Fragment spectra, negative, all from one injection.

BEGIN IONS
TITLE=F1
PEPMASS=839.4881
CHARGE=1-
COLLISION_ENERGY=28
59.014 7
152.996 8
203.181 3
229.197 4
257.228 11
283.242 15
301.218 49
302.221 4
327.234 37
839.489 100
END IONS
phosphatidylglycerol (or its isomer BMP); PG 20:5_22:6; C48H73O10P; [M-H]-. Double-bond positions are not determined. Retention 433 s.
Peak assignments: m/z 59.014 C2H3O2- | m/z 152.996 C3H6O5P- | m/z 203.181 C15H23- | m/z 229.197 C17H25- | m/z 257.228 C19H29- | m/z 301.218 C20H29O2- | m/z 327.234 C22H31O2- | m/z 839.489 C48H72O10P- (precursor)

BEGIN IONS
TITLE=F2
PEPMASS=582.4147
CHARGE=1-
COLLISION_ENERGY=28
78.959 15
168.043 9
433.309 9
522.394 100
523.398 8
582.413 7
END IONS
Ion formula C29H61NO8P-; adduct and structure open. Class: Glycerophospholipids. Retention 441 s.
Peak assignments: m/z 78.959 O3P- | m/z 168.043 C4H11NO4P- | m/z 433.309 C23H46O5P- (C6H15NO3 lost) | m/z 522.394 C27H57NO6P- (C2H4O2 lost) | m/z 582.413 C29H61NO8P- (precursor)

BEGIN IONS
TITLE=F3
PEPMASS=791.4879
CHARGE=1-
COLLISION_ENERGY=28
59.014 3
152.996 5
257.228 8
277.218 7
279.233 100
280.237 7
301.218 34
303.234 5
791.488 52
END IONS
[M-H]- of PG 18:2_20:5, C44H73O10P (rule-based lipid annotation). Retention 446 s.
Peak assignments: m/z 152.996 C3H6O5P- | m/z 257.228 C19H29- | m/z 277.218 C18H29O2- | m/z 279.233 C18H31O2- | m/z 301.218 C20H29O2- | m/z 303.234 C20H31O2- | m/z 791.488 C44H72O10P- (precursor)

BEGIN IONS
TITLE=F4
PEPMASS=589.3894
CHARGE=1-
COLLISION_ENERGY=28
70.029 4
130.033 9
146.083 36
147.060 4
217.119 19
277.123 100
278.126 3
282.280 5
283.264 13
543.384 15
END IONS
Ion formula C30H57N2O7S-; adduct and structure open. Class: Fatty Acyls. Retention 443 s.
Peak assignments: m/z 130.033 C5H8NOS- | m/z 146.083 C6H12NO3- | m/z 217.119 C9H17N2O4- | m/z 282.280 C18H36NO- | m/z 283.264 C18H35O2- | m/z 543.384 C29H55N2O5S- (CH2O2 lost)

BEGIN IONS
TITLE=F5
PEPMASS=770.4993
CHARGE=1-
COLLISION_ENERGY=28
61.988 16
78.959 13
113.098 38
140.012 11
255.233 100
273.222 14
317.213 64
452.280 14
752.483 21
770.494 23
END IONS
Ion formula C41H73NO10P-; adduct and structure open. Class: Glycerophospholipids. Retention 450 s.
Peak assignments: m/z 78.959 O3P- | m/z 113.098 C7H13O- | m/z 140.012 C2H7NO4P- | m/z 255.233 C16H31O2- | m/z 273.222 C19H29O- | m/z 317.213 C20H29O3- | m/z 452.280 C21H43NO7P- | m/z 770.494 C41H73NO10P- (precursor)

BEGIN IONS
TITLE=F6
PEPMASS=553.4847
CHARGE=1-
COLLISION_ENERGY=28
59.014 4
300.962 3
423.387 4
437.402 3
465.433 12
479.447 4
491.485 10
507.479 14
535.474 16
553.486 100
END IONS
Ion formula C34H65O5-; adduct and structure open. Class: Fatty Acyls. Retention 453 s.
Peak assignments: m/z 59.014 C2H3O2- | m/z 437.402 C28H53O3- (C6H12O2 lost) | m/z 465.433 C30H57O3- (C4H8O2 lost) | m/z 479.447 C31H59O3- (C3H6O2 lost) | m/z 491.485 C33H63O2- (CH2O3 lost) | m/z 507.479 C33H63O3- (CH2O2 lost) | m/z 535.474 C34H63O4- (H2O lost) | m/z 553.486 C34H65O5- (precursor)

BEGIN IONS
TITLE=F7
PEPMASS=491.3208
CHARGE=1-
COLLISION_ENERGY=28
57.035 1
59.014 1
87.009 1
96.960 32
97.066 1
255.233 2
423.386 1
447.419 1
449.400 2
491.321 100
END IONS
Ion C29H47O4S-, likely [M-H]- of C29H48O4S; structure open. Class: Steroids and steroid derivatives. Retention 424 s.
Peak assignments: m/z 57.035 C3H5O- | m/z 87.009 C3H3O3- | m/z 96.960 HO4S- | m/z 255.233 C16H31O2- | m/z 491.321 C29H47O4S- (precursor)
Chance of each structure for C29H48O4S [M-H]-: Hymenosulfate, CC(=CC(C)C1CCC2C3CC=C4CC(OS(=O)(=O)O)CCC4(C)C3CCC12C)C(C)C(C)C 10% | something else 90%

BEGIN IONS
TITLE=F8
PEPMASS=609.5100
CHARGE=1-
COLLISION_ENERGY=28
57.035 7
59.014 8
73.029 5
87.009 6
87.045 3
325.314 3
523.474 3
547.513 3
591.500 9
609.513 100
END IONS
Ion formula C37H69O6-; adduct and structure open. Retention 433 s.
Peak assignments: m/z 57.035 C3H5O- | m/z 59.014 C2H3O2- | m/z 73.029 C3H5O2- | m/z 87.009 C3H3O3- | m/z 87.045 C4H7O2- | m/z 523.474 C33H63O4- (C4H6O2 lost) | m/z 591.500 C37H67O5- (H2O lost) | m/z 609.513 C37H69O6- (precursor)

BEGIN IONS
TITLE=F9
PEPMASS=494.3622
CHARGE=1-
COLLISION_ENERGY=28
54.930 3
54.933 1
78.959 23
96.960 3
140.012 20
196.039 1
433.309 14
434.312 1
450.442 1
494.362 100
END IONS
Ion C25H53NO6P-, likely [M-H]- of C25H54NO6P; structure open. Retention 448 s.
Peak assignments: m/z 78.959 O3P- | m/z 140.012 C2H7NO4P- | m/z 433.309 C23H46O5P- (C2H7NO lost) | m/z 494.362 C25H53NO6P- (precursor)

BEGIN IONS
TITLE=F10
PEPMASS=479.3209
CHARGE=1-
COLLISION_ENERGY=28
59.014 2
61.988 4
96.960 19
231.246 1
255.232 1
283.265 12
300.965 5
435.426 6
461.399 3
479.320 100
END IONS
Ion formula C28H47O4S-; adduct and structure open. Class: Steroids and steroid derivatives. Retention 436 s.
Peak assignments: m/z 59.014 C2H3O2- | m/z 96.960 HO4S- | m/z 255.232 C16H31O2- | m/z 283.265 C18H35O2- (C10H12O2S lost) | m/z 479.320 C28H47O4S- (precursor)

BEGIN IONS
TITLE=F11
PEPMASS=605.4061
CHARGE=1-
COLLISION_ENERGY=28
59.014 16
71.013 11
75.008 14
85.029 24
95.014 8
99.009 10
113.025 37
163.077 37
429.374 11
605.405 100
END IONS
Ion C35H57O8-, likely [M-H]- of C35H58O8; structure open. Retention 453 s.
Peak assignments: m/z 59.014 C2H3O2- | m/z 71.013 C3H3O2- | m/z 75.008 C2H3O3- | m/z 85.029 C4H5O2- | m/z 95.014 C5H3O2- | m/z 99.009 C4H3O3- | m/z 113.025 C5H5O3- | m/z 163.077 C10H11O2- | m/z 429.374 C29H49O2- (C6H8O6 lost) | m/z 605.405 C35H57O8- (precursor)
Chance of each structure for C35H58O8 [M-H]-: Cc1c(C)c2c(c(C)c1OC1OC(C(=O)O)C(O)C(O)C1O)CCC(C)(CCCC(C)CCCC(C)CCCC(C)C)O2 (in silico) 19% | something else 81%

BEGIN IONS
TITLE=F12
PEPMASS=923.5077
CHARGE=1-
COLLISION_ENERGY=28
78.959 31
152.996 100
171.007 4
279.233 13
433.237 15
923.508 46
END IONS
Tentative: *OCC(O)COP(=O)(O)OCC(O)COP(=O)(O)OCC(O)CO* with * = 2 chains, 36:4 in total (C45H82O15P2, [M-H]-). Retention 438 s.
Peak assignments: m/z 78.959 O3P- | m/z 152.996 C3H6O5P- | m/z 171.007 C3H8O6P- | m/z 279.233 C18H31O2- | m/z 433.237 C21H38O7P- | m/z 923.508 C45H81O15P2- (precursor)

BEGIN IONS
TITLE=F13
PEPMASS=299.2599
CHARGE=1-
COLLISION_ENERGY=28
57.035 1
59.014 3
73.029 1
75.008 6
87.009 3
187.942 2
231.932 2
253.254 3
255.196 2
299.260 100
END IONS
Ion formula C18H35O3-; adduct and structure open. Retention 427 s.
Peak assignments: m/z 57.035 C3H5O- | m/z 59.014 C2H3O2- | m/z 73.029 C3H5O2- | m/z 75.008 C2H3O3- | m/z 87.009 C3H3O3- | m/z 253.254 C17H33O- (CH2O2 lost) | m/z 255.196 C15H27O3- (C3H8 lost) | m/z 299.260 C18H35O3- (precursor)

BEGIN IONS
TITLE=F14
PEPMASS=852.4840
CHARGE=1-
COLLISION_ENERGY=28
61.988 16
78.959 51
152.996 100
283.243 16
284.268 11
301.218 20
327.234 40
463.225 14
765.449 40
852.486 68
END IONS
Fragments are those of a phosphatidylserine. Mass fits PS 20:5_22:6, C48H72NO10P, as [M-H]-. Double-bond positions are not determined. Retention 449 s.
Peak assignments: m/z 78.959 O3P- | m/z 152.996 C3H6O5P- | m/z 283.243 C21H31- | m/z 301.218 C20H29O2- | m/z 327.234 C22H31O2- | m/z 463.225 C25H36O6P- | m/z 765.449 C45H66O8P- (C3H5NO2 lost) | m/z 852.486 C48H71NO10P- (precursor)

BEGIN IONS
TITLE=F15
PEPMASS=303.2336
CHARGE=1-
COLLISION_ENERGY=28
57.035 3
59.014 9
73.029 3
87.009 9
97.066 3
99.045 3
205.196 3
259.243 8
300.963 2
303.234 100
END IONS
Ion formula C20H31O2-; adduct and structure open. May be an in-source fragment. Retention 430 s.
Peak assignments: m/z 57.035 C3H5O- | m/z 59.014 C2H3O2- | m/z 73.029 C3H5O2- | m/z 97.066 C6H9O- | m/z 99.045 C5H7O2- | m/z 205.196 C15H25- (C5H6O2 lost) | m/z 259.243 C19H31- (CO2 lost) | m/z 303.234 C20H31O2- (precursor)

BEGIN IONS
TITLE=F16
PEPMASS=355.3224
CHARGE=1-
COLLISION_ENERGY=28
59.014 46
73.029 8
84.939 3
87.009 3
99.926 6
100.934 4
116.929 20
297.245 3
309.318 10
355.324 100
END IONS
Ion formula C22H43O3-; adduct and structure open. Retention 430 s.
Peak assignments: m/z 59.014 C2H3O2- | m/z 73.029 C3H5O2- | m/z 87.009 C3H3O3- | m/z 297.245 C18H33O3- (C4H10 lost) | m/z 309.318 C21H41O- (CH2O2 lost) | m/z 355.324 C22H43O3- (precursor)

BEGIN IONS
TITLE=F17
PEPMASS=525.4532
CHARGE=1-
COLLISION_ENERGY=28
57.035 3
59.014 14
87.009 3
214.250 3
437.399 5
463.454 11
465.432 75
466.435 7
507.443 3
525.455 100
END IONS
Ion formula C32H61O5-; adduct and structure open. Retention 426 s.
Peak assignments: m/z 59.014 C2H3O2- | m/z 463.454 C31H59O2- (CH2O3 lost) | m/z 465.432 C30H57O3- (C2H4O2 lost) | m/z 507.443 C32H59O4- (H2O lost) | m/z 525.455 C32H61O5- (precursor)

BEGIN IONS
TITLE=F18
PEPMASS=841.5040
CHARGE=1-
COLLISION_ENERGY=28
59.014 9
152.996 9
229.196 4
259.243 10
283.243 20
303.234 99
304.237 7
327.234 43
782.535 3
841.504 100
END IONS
Fragments are those of a phosphatidylglycerol (or its isomer BMP). Mass fits PG 20:4_22:6, C48H75O10P, as [M-H]-. Retention 449 s.
Peak assignments: m/z 59.014 C2H3O2- | m/z 152.996 C3H6O5P- | m/z 229.196 C17H25- | m/z 259.243 C19H31- | m/z 283.243 C21H31- | m/z 303.234 C20H31O2- | m/z 327.234 C22H31O2- | m/z 841.504 C48H74O10P- (precursor)

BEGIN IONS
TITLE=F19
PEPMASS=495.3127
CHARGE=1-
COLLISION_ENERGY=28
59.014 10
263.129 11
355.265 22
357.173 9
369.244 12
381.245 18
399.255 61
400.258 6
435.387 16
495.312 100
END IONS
Ion C31H43O5-, likely [M-H]- of C31H44O5; structure open. Retention 439 s.
Peak assignments: m/z 59.014 C2H3O2- | m/z 263.129 C15H19O4- | m/z 355.265 C24H35O2- (C7H8O3 lost) | m/z 369.244 C24H33O3- (C7H10O2 lost) | m/z 381.245 C25H33O3- (C6H10O2 lost) | m/z 399.255 C25H35O4- (C6H8O lost) | m/z 495.312 C31H43O5- (precursor)

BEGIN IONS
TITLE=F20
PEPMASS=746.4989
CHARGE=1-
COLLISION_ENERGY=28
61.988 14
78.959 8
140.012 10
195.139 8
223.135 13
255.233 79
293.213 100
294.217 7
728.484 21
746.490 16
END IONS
C39H74NO10P, [M-H]-: PE 34:2;O2 or an isomer (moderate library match). Compound class: phosphatidylethanolamine. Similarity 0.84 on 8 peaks. Retention 448 s.
Peak assignments: m/z 140.012 C2H7NO4P- | m/z 223.135 C13H19O3- | m/z 255.233 C16H31O2- | m/z 293.213 C18H29O3- | m/z 746.490 C39H73NO10P- (precursor)

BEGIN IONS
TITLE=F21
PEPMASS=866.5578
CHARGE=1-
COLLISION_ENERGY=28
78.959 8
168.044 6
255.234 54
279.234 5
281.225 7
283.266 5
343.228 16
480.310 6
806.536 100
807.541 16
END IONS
[M+HCOO]- of PC 38:6;O, C46H80NO9P. Retention 436 s.
Peak assignments: m/z 78.959 O3P- | m/z 168.044 C4H11NO4P- | m/z 255.234 C16H31O2- | m/z 279.234 C18H31O2- | m/z 281.225 C14H34O3P- | m/z 283.266 C18H35O2- | m/z 343.228 C22H31O3- | m/z 480.310 C23H47NO7P- | m/z 806.536 C45H77NO9P- (C2H4O2 lost)

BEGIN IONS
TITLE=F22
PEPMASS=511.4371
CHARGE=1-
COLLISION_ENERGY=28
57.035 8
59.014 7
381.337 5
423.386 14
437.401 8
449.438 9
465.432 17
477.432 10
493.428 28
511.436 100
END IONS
Ion formula C31H59O5-; adduct and structure open. Retention 425 s.
Peak assignments: m/z 57.035 C3H5O- | m/z 59.014 C2H3O2- | m/z 381.337 C24H45O3- (C7H14O2 lost) | m/z 423.386 C27H51O3- (C4H8O2 lost) | m/z 437.401 C28H53O3- (C3H6O2 lost) | m/z 449.438 C30H57O2- (CH2O3 lost) | m/z 465.432 C30H57O3- (CH2O2 lost) | m/z 493.428 C31H57O4- (H2O lost) | m/z 511.436 C31H59O5- (precursor)

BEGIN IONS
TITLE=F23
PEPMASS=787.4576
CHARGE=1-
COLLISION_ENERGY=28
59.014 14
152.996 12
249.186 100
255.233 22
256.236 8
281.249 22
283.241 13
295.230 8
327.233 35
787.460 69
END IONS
Lipid: PG 16:3_22:6 (C44H69O10P, [M-H]-). Double-bond positions are not determined. Retention 426 s.
Peak assignments: m/z 59.014 C2H3O2- | m/z 152.996 C3H6O5P- | m/z 249.186 C16H25O2- | m/z 255.233 C16H31O2- | m/z 281.249 C18H33O2- | m/z 327.233 C22H31O2- | m/z 787.460 C44H68O10P- (precursor)

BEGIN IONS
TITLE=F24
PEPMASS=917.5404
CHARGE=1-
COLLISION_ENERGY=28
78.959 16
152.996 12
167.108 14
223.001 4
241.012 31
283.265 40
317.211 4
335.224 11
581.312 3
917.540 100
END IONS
Ion C47H82O15P-, likely [M-H]- of C47H83O15P; structure open. Class: Glycerophospholipids. Retention 435 s.
Peak assignments: m/z 78.959 O3P- | m/z 152.996 C3H6O5P- | m/z 167.108 C10H15O2- | m/z 223.001 C6H8O7P- | m/z 241.012 C6H10O8P- | m/z 283.265 C18H35O2- | m/z 317.211 C20H29O3- | m/z 335.224 C20H31O4- | m/z 581.312 C27H50O11P- | m/z 917.540 C47H82O15P- (precursor)

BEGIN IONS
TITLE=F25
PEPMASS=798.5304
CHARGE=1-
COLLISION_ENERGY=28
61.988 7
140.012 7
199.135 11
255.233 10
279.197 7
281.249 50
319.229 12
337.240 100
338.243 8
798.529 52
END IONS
[M-H]- of PE 38:4;O2, C43H78NO10P. Retention 448 s.
Peak assignments: m/z 140.012 C2H7NO4P- | m/z 199.135 C11H19O3- | m/z 255.233 C16H31O2- | m/z 279.197 C17H27O3- | m/z 281.249 C18H33O2- | m/z 319.229 C20H31O3- | m/z 337.240 C20H33O4- | m/z 798.529 C43H77NO10P- (precursor)

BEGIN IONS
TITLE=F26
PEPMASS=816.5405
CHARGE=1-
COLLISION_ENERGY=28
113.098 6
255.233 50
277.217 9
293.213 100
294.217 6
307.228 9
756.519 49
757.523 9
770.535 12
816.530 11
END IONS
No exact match. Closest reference: PC 32:3 ([M+HCOO]- 772.5134), shifted by +44.0262 (+C2H4O). Formula C42H78NO9P, [M+HCOO]-. The formula is firmer than the structure. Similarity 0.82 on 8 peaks. Retention 446 s.
Peak assignments: m/z 255.233 C16H31O2- | m/z 293.213 C18H29O3- | m/z 756.519 C41H75NO9P- (C2H4O2 lost)

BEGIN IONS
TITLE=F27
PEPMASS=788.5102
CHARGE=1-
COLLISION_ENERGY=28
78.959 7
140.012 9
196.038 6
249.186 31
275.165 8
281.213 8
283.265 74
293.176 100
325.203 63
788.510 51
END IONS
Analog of PE 34:3;O3; mass difference +28.0313, +C2H4. So [M-H]- of C41H76NO11P. Probably C2H4 more (chain two carbons longer, or two methyls); the site is not known. The link is tentative. Retention 437 s.
Peak assignments: m/z 196.038 C5H11NO5P- | m/z 249.186 C16H25O2- | m/z 275.165 C17H23O3- | m/z 283.265 C18H35O2- | m/z 293.176 C17H25O4- | m/z 325.203 C18H29O5- | m/z 788.510 C41H75NO11P- (precursor)

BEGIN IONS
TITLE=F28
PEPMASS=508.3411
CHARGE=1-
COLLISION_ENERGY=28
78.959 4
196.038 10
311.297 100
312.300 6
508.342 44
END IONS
lysophosphatidylethanolamine; LPE 20:0; C25H52NO7P; [M-H]-. Retention 429 s.
Peak assignments: m/z 78.959 O3P- | m/z 196.038 C5H11NO5P- | m/z 311.297 C20H39O2- (C5H12NO5P lost) | m/z 508.342 C25H51NO7P- (precursor)

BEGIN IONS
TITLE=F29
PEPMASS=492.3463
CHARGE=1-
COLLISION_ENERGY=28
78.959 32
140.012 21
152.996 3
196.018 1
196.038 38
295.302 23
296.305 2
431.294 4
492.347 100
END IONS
Ion formula C25H51NO6P-; adduct and structure open. Class: Glycerophospholipids. Retention 444 s.
Peak assignments: m/z 78.959 O3P- | m/z 140.012 C2H7NO4P- | m/z 152.996 C3H6O5P- | m/z 196.038 C5H11NO5P- | m/z 295.302 C20H39O- (C5H12NO5P lost) | m/z 431.294 C23H44O5P- (C2H7NO lost) | m/z 492.347 C25H51NO6P- (precursor)

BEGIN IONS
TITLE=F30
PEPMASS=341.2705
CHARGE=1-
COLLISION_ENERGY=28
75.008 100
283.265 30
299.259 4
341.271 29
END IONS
Ion C20H37O4-, likely [M-H]- of C20H38O4; structure open. Retention 433 s.
Peak assignments: m/z 75.008 C2H3O3- | m/z 283.265 C18H35O2- (C2H2O2 lost) | m/z 299.259 C18H35O3- (C2H2O lost) | m/z 341.271 C20H37O4- (precursor)
Chance of each structure for C20H38O4 [M-H]-: FAHFA 18:0/2:0, CCCCCCCCCCCCCCCCCC(=O)OCC(=O)O 9% | (2-hydroxyacetyl) octadecanoate, CCCCCCCCCCCCCCCCCC(=O)OC(=O)CO 4% | something else 87%

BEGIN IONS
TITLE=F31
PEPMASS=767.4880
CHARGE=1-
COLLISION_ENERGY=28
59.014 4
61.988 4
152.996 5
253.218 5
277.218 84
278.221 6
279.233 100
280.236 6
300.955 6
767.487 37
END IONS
PG 18:2_18:3, C42H73O10P, [M-H]-; phosphatidylglycerol (or its isomer BMP) by its class-specific fragments. Chain lengths come from the fragments; sn-positions and double-bond positions are open. Retention 451 s.
Peak assignments: m/z 152.996 C3H6O5P- | m/z 253.218 C16H29O2- | m/z 277.218 C18H29O2- | m/z 279.233 C18H31O2- | m/z 767.487 C42H72O10P- (precursor)

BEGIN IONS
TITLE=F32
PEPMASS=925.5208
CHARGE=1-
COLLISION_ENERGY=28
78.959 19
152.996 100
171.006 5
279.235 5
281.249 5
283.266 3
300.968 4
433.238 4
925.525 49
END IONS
Ion C45H83O15P2-, likely [M-H]- of C45H84O15P2; structure open. Class: Glycerophospholipids. Retention 450 s.
Peak assignments: m/z 78.959 O3P- | m/z 152.996 C3H6O5P- | m/z 171.006 C3H8O6P- | m/z 281.249 C18H33O2- | m/z 925.525 C45H83O15P2- (precursor)
Chance of each structure for C45H84O15P2 [M-H]-: CCCCCC=CCC=CCCCCCCCC(=O)OCC(O)COP(=O)(O)OCC(O)COP(=O)(O)OCC(O)COC(=O)CCCCCCCCCC=CCCCCCC 30% | CCCCCC=CCC=CCCCCCCCCCC(=O)OCC(O)COP(=O)(O)OCC(O)COP(=O)(O)OCC(O)COC(=O)CCCCCCCC=CCCCCCC 5% | something else 65%

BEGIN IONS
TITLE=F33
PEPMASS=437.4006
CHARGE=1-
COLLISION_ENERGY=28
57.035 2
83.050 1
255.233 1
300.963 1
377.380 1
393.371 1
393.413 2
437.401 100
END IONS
Ion formula C28H53O3-; adduct and structure open. Class: Fatty Acyls. Retention 428 s.
Peak assignments: m/z 57.035 C3H5O- | m/z 83.050 C5H7O- | m/z 255.233 C16H31O2- (C12H22O lost) | m/z 377.380 C26H49O- (C2H4O2 lost) | m/z 437.401 C28H53O3- (precursor)

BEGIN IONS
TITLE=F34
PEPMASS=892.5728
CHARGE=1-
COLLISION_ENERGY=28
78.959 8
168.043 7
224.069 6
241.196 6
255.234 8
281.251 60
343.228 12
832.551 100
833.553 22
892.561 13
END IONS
Ion formula C49H83NO11P-; adduct and structure open. Class: Glycerophospholipids. Retention 440 s.
Peak assignments: m/z 78.959 O3P- | m/z 168.043 C4H11NO4P- | m/z 241.196 C18H25- | m/z 255.234 C16H31O2- | m/z 343.228 C22H31O3- | m/z 832.551 C47H79NO9P- (C2H4O2 lost)

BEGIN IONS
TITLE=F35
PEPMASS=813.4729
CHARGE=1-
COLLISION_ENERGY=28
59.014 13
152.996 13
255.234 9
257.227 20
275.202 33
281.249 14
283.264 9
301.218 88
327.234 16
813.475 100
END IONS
Lipid: PG 20:5_20:5 (C46H71O10P, [M-H]-). Retention 425 s.
Peak assignments: m/z 59.014 C2H3O2- | m/z 152.996 C3H6O5P- | m/z 255.234 C16H31O2- | m/z 257.227 C19H29- | m/z 275.202 C18H27O2- | m/z 281.249 C18H33O2- | m/z 283.264 C18H35O2- | m/z 301.218 C20H29O2- | m/z 327.234 C22H31O2- | m/z 813.475 C46H70O10P- (precursor)

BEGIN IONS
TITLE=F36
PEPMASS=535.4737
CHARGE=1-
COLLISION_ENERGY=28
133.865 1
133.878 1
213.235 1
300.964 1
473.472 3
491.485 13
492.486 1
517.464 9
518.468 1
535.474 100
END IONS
Ion formula C34H63O4-; adduct and structure open. Class: Fatty Acyls. Retention 453 s.
Peak assignments: m/z 473.472 C33H61O- (CH2O3 lost) | m/z 491.485 C33H63O2- (CO2 lost) | m/z 517.464 C34H61O3- (H2O lost) | m/z 535.474 C34H63O4- (precursor)

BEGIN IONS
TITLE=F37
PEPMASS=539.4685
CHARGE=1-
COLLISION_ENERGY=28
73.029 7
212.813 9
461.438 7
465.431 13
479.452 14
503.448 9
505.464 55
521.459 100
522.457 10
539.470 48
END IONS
Ion formula C33H63O5-; adduct and structure open. Retention 447 s.
Peak assignments: m/z 73.029 C3H5O2- | m/z 461.438 C31H57O2- (C2H6O3 lost) | m/z 465.431 C30H57O3- (C3H6O2 lost) | m/z 503.448 C33H59O3- (2 H2O lost) | m/z 521.459 C33H61O4- (H2O lost) | m/z 539.470 C33H63O5- (precursor)

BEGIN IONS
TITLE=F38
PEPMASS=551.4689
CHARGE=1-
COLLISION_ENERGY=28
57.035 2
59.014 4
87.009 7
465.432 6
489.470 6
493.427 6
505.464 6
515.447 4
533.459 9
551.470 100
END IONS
Ion formula C34H63O5-; adduct and structure open. Retention 431 s.
Peak assignments: m/z 57.035 C3H5O- | m/z 59.014 C2H3O2- | m/z 87.009 C3H3O3- | m/z 465.432 C30H57O3- (C4H6O2 lost) | m/z 489.470 C33H61O2- (CH2O3 lost) | m/z 493.427 C31H57O4- (C3H6O lost) | m/z 505.464 C33H61O3- (CH2O2 lost) | m/z 515.447 C34H59O3- (2 H2O lost) | m/z 533.459 C34H61O4- (H2O lost) | m/z 551.470 C34H63O5- (precursor)

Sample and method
Source: Mus musculus
Acquired on: Thermo Q Exactive HF hybrid Orbitrap
Study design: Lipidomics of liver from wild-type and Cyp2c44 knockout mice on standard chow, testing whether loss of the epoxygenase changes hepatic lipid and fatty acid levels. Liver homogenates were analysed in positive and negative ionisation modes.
Material: liver
Medium: standard chow diet
Project: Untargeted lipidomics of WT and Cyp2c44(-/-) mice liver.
